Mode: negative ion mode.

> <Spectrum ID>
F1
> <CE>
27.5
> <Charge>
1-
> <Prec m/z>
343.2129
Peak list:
57.0346(2)
59.0139(24) "C2H3O2-"
67.0554(1)
69.0346(5) "C4H5O-"
72.9934(4) "C2HO3-"
83.0503(6) "C5H7O-"
85.0660(3)
99.0817(3)
111.0454(8) "C6H7O2-"
133.1024(1)
135.1184(6) "C10H15-"
171.1029(1)
171.1393(4)
221.1901(1)
237.1868(5) "C15H25O2-"
265.1816(4) "C16H25O3- (loss of C2H6O3)"
283.1919(7) "C16H27O4- (loss of C2H4O2)"
284.0331(5)
299.0558(2)
301.2024(100) "C16H29O5- (loss of C2H2O)"
302.2063(7)
343.2129(18) "precursor"
Assignment: Ion C18H31O6-, likely [M-H]- of C18H32O6; structure open.

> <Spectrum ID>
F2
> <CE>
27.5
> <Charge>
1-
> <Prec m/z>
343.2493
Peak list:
59.0138(2)
101.8959(2)
121.1024(14) "C9H13-"
137.0967(3)
139.1129(5) "C9H15O-"
171.1029(73) "C9H15O3-"
172.1065(4)
343.2493(100) "precursor"
Assignment: Ion C19H35O5-, likely [M-H]- of C19H36O5; structure open. Likely class: Fatty Acyls.
Candidates for C19H36O5 [M-H]-, with the chance of each: 9,13-dihydroxy-10-methoxyoctadec-11-enoic acid, CCCCCC(O)C=CC(OC)C(O)CCCCCCCC(=O)O (30%); 9,12-dihydroxy-13-methoxyoctadec-10-enoic acid, CCCCCC(OC)C(O)C=CC(O)CCCCCCCC(=O)O (6%); 9,13-dihydroxy-12-methoxyoctadec-10-enoic acid, CCCCCC(O)C(C=CC(O)CCCCCCCC(=O)O)OC (5%); not listed (59%)

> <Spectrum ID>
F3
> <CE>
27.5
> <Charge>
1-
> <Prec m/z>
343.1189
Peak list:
99.0451(1)
104.0271(1)
118.0426(4) "C8H6O-•"
132.0216(1)
134.0375(1)
145.0295(1) "C9H5O2-"
148.0164(1)
161.0247(1) "C9H5O3-"
162.0323(4) "C9H6O3-•"
172.0891(1)
176.0118(2)
181.0663(1)
185.0608(3) "C12H9O2-"
189.0199(4)
190.0273(16) "C10H6O4-•"
191.0319(1)
198.0690(2)
199.0766(32) "C13H11O2-"
200.0806(3)
201.0195(1)
203.0352(5) "C11H7O4-"
213.0564(1)
222.0170(2)
225.0557(4) "C14H9O3-"
226.0630(1)
227.0715(6) "C14H11O3-"
229.0506(12) "C13H9O4-"
230.0580(5) "C13H10O4-•"
231.0656(2) "C13H11O4-"
243.0664(30) "C14H11O4-"
244.0735(10) "C14H12O4-•"
267.0659(2) "C16H11O4- (loss of C3H8O2)"
299.1293(20) "C18H19O4- (loss of CO2)"
300.1332(1)
325.1082(5) "C19H17O5- (loss of H2O)"
343.1188(100) "precursor"
Assignment: Ion C19H19O6-, likely [M-H]- of C19H20O6; structure open.

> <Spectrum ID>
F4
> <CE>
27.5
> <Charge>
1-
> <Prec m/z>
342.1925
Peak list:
57.0345(1)
58.0297(3)
59.0138(10) "C2H3O2-"
71.0140(2)
74.0248(2)
84.0455(11) "C4H6NO-"
100.0404(2)
100.0771(6) "C5H10NO-"
102.0562(84) "C4H8NO2-"
103.0596(2)
105.0351(1)
128.0356(100) "C5H6NO3-"
129.0387(2)
129.0923(2)
131.0377(4)
133.0297(11) "C8H5O2-"
134.0378(7)
135.0454(9) "C8H7O2-"
146.0461(12) "C5H8NO4-"
146.0611(3)
177.0192(5) "C9H5O4-"
179.0352(2)
182.1550(2)
183.1393(8) "C11H19O2-"
195.1396(9) "C12H19O2-"
213.1500(68) "C12H21O3-"
214.1533(4)
224.2015(4) "C14H26NO-"
283.1916(4)
298.2029(15) "C16H28NO4- (loss of CO2)"
299.2068(1)
301.2025(12)
324.1821(15) "C17H26NO5- (loss of H2O)"
325.1843(1)
342.1923(98) "precursor"
Assignment: Formula only (level 4): C17H29NO6, [M-H]-.

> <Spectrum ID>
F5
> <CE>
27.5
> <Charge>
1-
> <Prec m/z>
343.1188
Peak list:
59.0139(1)
91.0555(2)
103.0553(7) "C8H7-"
107.0504(2)
118.0427(13) "C8H6O-•"
119.0505(11) "C8H7O-"
132.0219(2)
134.0374(4)
145.0293(2)
147.0454(25) "C9H7O2-"
148.0487(1)
155.0870(1)
162.0325(10) "C9H6O3-•"
163.0401(2) "C9H7O3-"
173.0244(2)
189.0196(1)
190.0273(33) "C10H6O4-•"
191.0352(52) "C10H7O4-"
192.0390(3)
199.0767(2) "C13H11O2-"
201.0188(4)
203.0352(3) "C11H7O4-"
217.0148(1)
219.0296(4) "C11H7O5-"
222.0170(7) "C10H6O6-•"
229.0504(1)
243.0664(20) "C14H11O4-"
244.0708(2)
257.0822(1)
259.0628(1)
285.0764(3) "C16H13O5- (loss of C3H6O)"
313.0731(2)
325.1082(2) "C19H17O5- (loss of H2O)"
328.0949(5)
328.1326(5)
343.1189(100) "precursor"
Assignment: Ion C19H19O6-, likely [M-H]- of C19H20O6; structure open.

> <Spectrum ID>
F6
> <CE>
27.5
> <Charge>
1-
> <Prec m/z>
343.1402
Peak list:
74.9910(8)
122.0375(10) "C7H6O2-•"
136.9916(9)
137.0609(2)
181.0872(100) "C10H13O3-"
182.0904(6)
343.1410(2) "precursor"
Assignment: Ion C16H23O8-, likely [M-H]- of C16H24O8; structure open. Likely class: Organooxygen compounds.
Candidates for C16H24O8 [M-H]-, with the chance of each: CC(O)CCc1ccc(OC2OC(CO)C(O)C(O)C2O)c(O)c1 (in silico) (9%); CC(O)CCc1ccc(O)c(OC2OC(CO)C(O)C(O)C2O)c1 (in silico) (8%); not listed (83%)

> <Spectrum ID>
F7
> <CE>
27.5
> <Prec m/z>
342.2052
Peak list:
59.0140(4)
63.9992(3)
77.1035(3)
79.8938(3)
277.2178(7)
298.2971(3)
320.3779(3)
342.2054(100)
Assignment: Unassigned.

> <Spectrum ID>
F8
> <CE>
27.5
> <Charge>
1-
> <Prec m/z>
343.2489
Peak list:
59.0138(4) "C2H3O2-"
69.0345(2) "C4H5O-"
70.0318(3)
97.0661(2) "C6H9O-"
99.0816(12) "C6H11O-"
125.0973(3) "C8H13O-"
145.0498(2)
171.1028(7) "C9H15O3-"
193.1236(16)
211.1339(4) "C12H19O3-"
225.1500(27) "C13H21O3-"
243.0666(2)
243.1597(9) "C13H23O4-"
269.0806(2)
293.2129(2) "C18H29O3- (loss of CH6O2)"
325.2362(2)
328.1309(3)
343.2490(100) "precursor"
Assignment: Ion C19H35O5-, likely [M-H]- of C19H36O5; structure open. Likely class: Fatty Acyls.
Candidates for C19H36O5 [M-H]-, with the chance of each: 9,13-dihydroxy-12-methoxyoctadec-10-enoic acid, CCCCCC(O)C(C=CC(O)CCCCCCCC(=O)O)OC (30%); 9,13-dihydroxy-10-methoxyoctadec-11-enoic acid, CCCCCC(O)C=CC(OC)C(O)CCCCCCCC(=O)O (5%); 12,13-dihydroxy-11-methoxy-9-octadecenoic acid, CCCCCC(O)C(O)C(C=CCCCCCCCC(=O)O)OC (4%); not listed (61%)

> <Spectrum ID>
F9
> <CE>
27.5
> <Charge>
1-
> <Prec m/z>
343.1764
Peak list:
50.0669(1)
57.0346(12) "C3H5O-"
59.0137(7) "C2H3O2-"
69.0346(21) "C4H5O-"
71.0138(4) "C3H3O2-"
83.0139(11) "C4H3O2-"
85.0296(13) "C4H5O2-"
87.0452(11) "C4H7O2-"
95.0140(3)
113.0246(50) "C5H5O3-"
125.0974(2)
127.1133(1)
131.0352(65) "C5H7O4-"
132.0390(2)
155.1082(3)
167.0631(1)
171.1034(4)
181.1229(2)
183.1397(2)
197.1185(2)
199.1344(4) "C11H19O3-"
201.1140(5) "C10H17O4-"
209.1191(2)
209.9168(1)
211.1345(8) "C12H19O3-"
215.0725(2)
229.1445(100) "C12H21O4-"
230.1481(7)
237.1505(1)
271.0983(1)
283.1921(2)
299.0920(3)
301.2026(8)
302.2037(1)
325.2023(4)
343.1752(9) "precursor"
Assignment: Composition C17H27O7-; not identified further.

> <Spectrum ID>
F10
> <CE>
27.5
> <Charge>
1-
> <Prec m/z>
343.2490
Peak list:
105.0194(4) "C3H5O4-"
255.2331(100) "C16H31O2- (loss of C3H4O3)"
256.2367(9)
Assignment: Ion C19H35O5-, likely [M-H]- of C19H36O5; structure open.
Candidates for C19H36O5 [M-H]-, with the chance of each: 2-hexadecanoyloxy-3-hydroxypropanoic acid, CCCCCCCCCCCCCCCC(=O)OC(CO)C(=O)O (19%); 2,3-dihydroxypropanoyl hexadecanoate, CCCCCCCCCCCCCCCC(=O)OC(=O)C(O)CO (6%); 3-hexadecanoyloxy-2-hydroxypropanoic acid, CCCCCCCCCCCCCCCC(=O)OCC(O)C(=O)O (in silico) (3%); not listed (72%)

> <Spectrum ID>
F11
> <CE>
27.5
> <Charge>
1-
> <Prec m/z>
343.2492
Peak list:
59.0136(2)
99.0818(5) "C6H11O-"
121.1024(8) "C9H13-"
127.1130(2) "C8H15O-"
137.0973(1)
139.1136(2)
164.0580(1)
171.1029(50) "C9H15O3-"
172.1063(3)
193.1234(5)
211.1337(2)
225.1500(7) "C13H21O3-"
243.1597(2) "C13H23O4-"
289.1807(4)
293.2134(2)
343.2493(100) "precursor"
Assignment: Ion C19H35O5-, likely [M-H]- of C19H36O5; structure open. Likely class: Fatty Acyls.
Candidates for C19H36O5 [M-H]-, with the chance of each: 9,13-dihydroxy-10-methoxyoctadec-11-enoic acid, CCCCCC(O)C=CC(OC)C(O)CCCCCCCC(=O)O (30%); 9,12-dihydroxy-13-methoxyoctadec-10-enoic acid, CCCCCC(OC)C(O)C=CC(O)CCCCCCCC(=O)O (6%); 9,13-dihydroxy-12-methoxyoctadec-10-enoic acid, CCCCCC(O)C(C=CC(O)CCCCCCCC(=O)O)OC (5%); not listed (59%)

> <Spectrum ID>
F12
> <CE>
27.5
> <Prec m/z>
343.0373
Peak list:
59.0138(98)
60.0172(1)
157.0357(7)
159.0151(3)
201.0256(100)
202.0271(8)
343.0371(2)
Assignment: No confident match or formula.

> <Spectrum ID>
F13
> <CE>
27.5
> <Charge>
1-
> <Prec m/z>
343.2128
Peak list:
57.0345(3)
59.0139(30) "C2H3O2-"
71.0139(1)
85.0659(2)
97.0658(4) "C6H9O-"
111.0819(1)
115.0767(5) "C6H11O2-"
129.0923(2)
143.1081(1)
155.1080(1)
157.1234(4) "C9H17O2-"
174.9928(1)
177.1649(2)
213.0087(2)
237.1867(2)
265.1815(1)
283.0871(6)
283.1919(24) "C16H27O4- (loss of C2H4O2)"
284.1956(2)
301.2024(100) "C16H29O5- (loss of C2H2O)"
302.2061(9)
325.2026(2)
343.2129(19) "precursor"
Assignment: Composition C18H31O6-; not identified further.

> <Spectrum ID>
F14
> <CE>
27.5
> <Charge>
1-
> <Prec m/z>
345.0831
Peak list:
57.0344(2)
59.0139(4) "C2H3O2-"
71.0138(3)
72.9931(1)
74.0248(1)
75.0088(14) "C2H3O3-"
78.0111(1)
83.0141(2)
85.0296(2)
87.0089(1)
88.0405(1)
89.0035(3)
91.0191(2)
99.0089(2)
106.0064(4)
111.0089(2)
121.0297(55) "C7H5O2-"
122.0331(2)
123.0089(2)
127.0038(1)
129.0195(2)
138.0324(5)
147.0301(12) "C5H7O5-"
153.0560(43) "C8H9O3-"
154.0592(1)
165.0407(11) "C5H9O6-"
182.0227(3)
197.0458(100) "C9H9O5-"
198.0494(5)
213.1142(2)
229.0426(1)
301.1607(1)
345.0831(6) "precursor"
Assignment: Ion C14H17O10-, likely [M-H]- of C14H18O10; structure open.
Candidates for C14H18O10 [M-H]-, with the chance of each: COc1cc(C(=O)OCC(O)C(O)C(O)C(=O)O)cc(OC)c1O (in silico) (15%); not listed (85%)

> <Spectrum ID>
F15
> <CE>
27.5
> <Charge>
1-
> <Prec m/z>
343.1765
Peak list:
57.0345(12) "C3H5O-"
58.0059(1)
59.0138(8) "C2H3O2-"
69.0346(18) "C4H5O-"
71.0139(5) "C3H3O2-"
71.0502(1)
83.0139(7) "C4H3O2-"
83.0504(2)
84.0219(1)
85.0295(12) "C4H5O2-"
87.0452(16) "C4H7O2-"
95.0502(2)
97.0659(2)
109.0658(1)
113.0246(38) "C5H5O3-"
123.0816(2)
125.0972(2)
127.1131(3)
131.0352(85) "C5H7O4-"
132.0380(2)
155.1076(1)
155.1441(1)
165.1287(1)
171.1034(6) "C9H15O3-"
183.1398(2)
197.1178(1)
201.1138(2)
209.1188(6) "C12H17O3-"
211.1343(12) "C12H19O3-"
229.1446(100) "C12H21O4-"
230.1479(6)
283.1913(2)
301.2016(8)
307.1907(1)
325.2024(2)
343.1750(9) "precursor"
Assignment: Composition C17H27O7-; not identified further.

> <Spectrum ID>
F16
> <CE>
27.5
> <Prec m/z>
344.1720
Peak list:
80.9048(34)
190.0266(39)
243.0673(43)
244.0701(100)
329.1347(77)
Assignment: Unassigned.

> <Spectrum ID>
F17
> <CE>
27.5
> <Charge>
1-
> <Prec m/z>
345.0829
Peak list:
57.0345(2)
59.0139(10) "C2H3O2-"
71.0138(5) "C3H3O2-"
72.9933(4)
75.0088(21) "C2H3O3-"
78.0111(1)
83.0140(1)
85.0296(5) "C4H5O2-"
89.0034(3)
89.0245(2)
99.0089(3)
101.0245(1)
106.0059(4)
111.0089(3)
121.0297(59) "C7H5O2-"
122.0331(2)
123.0087(3)
129.0197(7) "C5H5O4-"
133.0298(3)
136.9880(1)
138.0324(5)
139.0039(1)
139.0397(1)
147.0301(24) "C5H7O5-"
153.0559(40) "C8H9O3-"
154.0595(2)
161.0823(3)
165.0405(14) "C5H9O6-"
166.9987(1)
177.0195(1)
182.0221(6)
191.0566(1)
197.0457(100) "C9H9O5-"
198.0490(5)
327.0699(1)
345.0814(14) "precursor"
Assignment: Composition C14H17O10-; not identified further.

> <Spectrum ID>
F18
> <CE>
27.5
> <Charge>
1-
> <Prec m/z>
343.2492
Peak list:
57.0346(1)
59.0137(1)
69.0346(1)
71.0478(1)
83.0502(1)
97.0657(1)
99.0816(7) "C6H11O-"
121.1024(5) "C9H13-"
125.0974(2) "C8H13O-"
125.9610(1)
127.1126(1)
131.0934(1)
137.0974(2) "C9H13O-"
162.0630(1)
171.1028(36) "C9H15O3-"
172.1063(2)
193.1237(10)
194.1275(1)
211.1346(3) "C12H19O3-"
225.1497(15) "C13H21O3-"
225.1704(1)
226.1530(1)
243.1602(5) "C13H23O4-"
293.2126(3) "C18H29O3- (loss of CH6O2)"
325.2428(1)
343.2492(100) "precursor"
Assignment: Ion C19H35O5-, likely [M-H]- of C19H36O5; structure open. Likely class: Fatty Acyls.
Candidates for C19H36O5 [M-H]-, with the chance of each: 9,13-dihydroxy-12-methoxyoctadec-10-enoic acid, CCCCCC(O)C(C=CC(O)CCCCCCCC(=O)O)OC (30%); 9,13-dihydroxy-10-methoxyoctadec-11-enoic acid, CCCCCC(O)C=CC(OC)C(O)CCCCCCCC(=O)O (5%); 12,13-dihydroxy-11-methoxy-9-octadecenoic acid, CCCCCC(O)C(O)C(C=CCCCCCCCC(=O)O)OC (4%); not listed (61%)

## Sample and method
Study organism: Clematis chinensis
Instrument: Q Exactive
Dataset: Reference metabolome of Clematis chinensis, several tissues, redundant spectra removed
